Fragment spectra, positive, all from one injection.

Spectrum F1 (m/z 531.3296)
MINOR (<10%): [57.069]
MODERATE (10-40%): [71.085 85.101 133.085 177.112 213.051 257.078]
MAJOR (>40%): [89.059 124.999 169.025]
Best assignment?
C24H52O10P+; most likely C24H51O10P as [M+H]+. No structure assigned. Likely class: Organic phosphoric acids and derivatives. Confidence 0.97. tR 578 s.
Peak formulas, by exact mass: 57.069: C4H9+; 71.085: C5H11+; 85.101: C6H13+; 89.059: C4H9O2+; 124.999: C2H6O4P+; 169.025: C4H10O5P+; 177.112: C8H17O4+; 213.051: C6H14O6P+; 257.078: C8H18O7P+
Chance of each structure for C24H51O10P [M+H]+: CCCCCCCCCCCCOCCOCCOCCOCCOCCOCCOP(=O)(O)O (in silico) (0.21); not listed (0.79)

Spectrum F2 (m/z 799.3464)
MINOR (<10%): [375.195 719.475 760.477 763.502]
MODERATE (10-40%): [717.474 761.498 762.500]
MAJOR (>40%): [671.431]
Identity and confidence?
No annotation. tR 595 s.

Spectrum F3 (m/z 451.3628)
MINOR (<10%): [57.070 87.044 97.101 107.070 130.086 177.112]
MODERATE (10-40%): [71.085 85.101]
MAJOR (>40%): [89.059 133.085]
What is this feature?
The ion is C24H51O7+. Likely class: Organooxygen compounds. Confidence 1.00. tR 609 s.
Peak formulas, by exact mass: 57.070: C4H9+; 71.085: C5H11+; 85.101: C6H13+; 107.070: C4H11O3+

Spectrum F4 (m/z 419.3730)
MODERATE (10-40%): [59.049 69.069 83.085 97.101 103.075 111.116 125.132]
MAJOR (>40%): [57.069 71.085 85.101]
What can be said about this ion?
C24H51O5+; most likely C24H50O5 as [M+H]+. No structure assigned. Likely class: Organooxygen compounds. Confidence 0.93. tR 652 s.
Peak formulas, by exact mass: 57.069: C4H9+; 59.049: C3H7O+; 69.069: C5H9+; 71.085: C5H11+; 83.085: C6H11+; 85.101: C6H13+; 97.101: C7H13+; 103.075: C5H11O2+; 111.116: C8H15+; 125.132: C9H17+
Chance of each structure for C24H50O5 [M+H]+: CCCCCCCCCCCCOCC(C)OCC(C)OCC(C)OCC(C)O (0.09); CCCCCCCCCCCCCOCC(C)OCC(C)OCC(C)OCCO (in silico) (0.03); not listed (0.88)

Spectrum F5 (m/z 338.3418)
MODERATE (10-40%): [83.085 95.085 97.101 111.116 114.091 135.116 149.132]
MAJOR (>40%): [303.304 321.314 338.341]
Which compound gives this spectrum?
FA 22:1 amide, C22H43NO, [M+H]+ (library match). tR 691 s.
Peak formulas, by exact mass: 83.085: C6H11+; 95.085: C7H11+; 97.101: C7H13+; 111.116: C8H15+; 114.091: C6H12NO+; 135.116: C10H15+; 149.132: C11H17+; 303.304: C22H39+ (H2O + NH3 lost); 321.314: C22H41O+ (NH3 lost); 338.341: C22H44NO+ precursor

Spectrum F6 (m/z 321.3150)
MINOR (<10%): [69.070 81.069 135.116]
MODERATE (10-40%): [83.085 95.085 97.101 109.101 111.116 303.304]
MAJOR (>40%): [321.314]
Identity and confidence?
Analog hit: FA 18:1 | [M+H-H2O]+ | delta +56.0626 | +C4H8. (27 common, 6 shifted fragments) That gives C22H41O+. Probably C4H8 more (longer chain); the site is not known. The scaffold is a hypothesis. May be an in-source fragment of F5. tR 691 s.
Peak formulas, by exact mass: 69.070: C5H9+; 81.069: C6H9+; 83.085: C6H11+; 95.085: C7H11+; 97.101: C7H13+; 109.101: C8H13+; 111.116: C8H15+; 135.116: C10H15+; 303.304: C22H39+ (H2O lost); 321.314: C22H41O+ precursor

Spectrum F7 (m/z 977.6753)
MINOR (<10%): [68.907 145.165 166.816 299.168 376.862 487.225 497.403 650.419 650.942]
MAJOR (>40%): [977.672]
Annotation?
Not annotated. tR 704 s.

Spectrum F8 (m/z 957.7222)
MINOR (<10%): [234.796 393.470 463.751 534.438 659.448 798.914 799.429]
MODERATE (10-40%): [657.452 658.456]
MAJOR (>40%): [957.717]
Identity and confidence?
Not annotated. tR 763 s.

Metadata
Source given for the study: environmental samples
Acquired on: LTQ Orbitrap Elite
This injection: material: seawater or river water; extract: PPL solid-phase extraction; method: LC-MS/MS positive mode, LTQ Orbitrap Elite; site: Imperial Beach; latitude and longitude as deposited: 32.58 N, 117.13 W; setting: surf zone
Study: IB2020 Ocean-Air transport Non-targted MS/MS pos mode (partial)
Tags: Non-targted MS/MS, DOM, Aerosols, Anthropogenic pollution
